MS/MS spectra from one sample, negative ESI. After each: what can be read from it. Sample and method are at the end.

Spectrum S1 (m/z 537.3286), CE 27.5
59.0138: 14 C2H3O2-; 71.0139: 10 C3H3O2-; 73.0295: 4 C3H5O2-; 85.0297: 4 C4H5O2-; 89.0245: 6 C3H5O3-; 101.0245: 7 C4H5O3-; 113.0248: 3 C5H5O3-; 149.0246: 6 C8H5O3-; 243.0664: 3 C14H11O4-; 345.1914: 6 C17H29O7-; 357.2650: 17 C20H37O5-; 375.2752: 26 C20H39O6-; 507.2032: 4; 537.3283: 100 C26H49O11- precursor
-> Likely formula C26H50O11 ([M-H]-, ion C26H49O11-). (p = 0.95).

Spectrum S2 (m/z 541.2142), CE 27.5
59.0139: 27 C2H3O2-; 71.0139: 18 C3H3O2-; 85.0293: 6 C4H5O2-; 89.0245: 19 C3H5O3-; 101.0245: 10 C4H5O3-; 113.0247: 12 C5H5O3-; 119.0350: 9 C4H7O4-; 137.0974: 21 C9H13O-; 155.1080: 92 C9H15O2-; 181.0876: 7 C10H13O3-; 199.0977: 100 C10H15O4-; 241.1083: 11 C12H17O5-; 361.1513: 15 C16H25O9-; 379.1613: 27 C16H27O10-
-> Likely formula C22H38O15 ([M-H]-, ion C22H37O15-). (p = 0.99).

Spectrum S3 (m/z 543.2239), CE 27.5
59.0138: 100 C2H3O2-; 61.9883: 48; 71.0139: 67 C3H3O2-; 71.0501: 38 C4H7O-; 83.0503: 76 C5H7O-; 89.0245: 49 C3H5O3-; 109.0661: 47 C7H9O-; 111.0453: 70 C6H7O2-; 137.0610: 84 C8H9O2-; 139.0764: 75 C8H11O2-; 241.1236: 61 C16H17O2-; 249.1499: 61 C15H21O3-; 259.1337: 45 C16H19O3-; 455.3404: 46
-> The ion is C29H35O10-. (p = 0.94).

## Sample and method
Species named by the depositors: Schisandra chinensis
Mass spectrometer: Q Exactive
Title: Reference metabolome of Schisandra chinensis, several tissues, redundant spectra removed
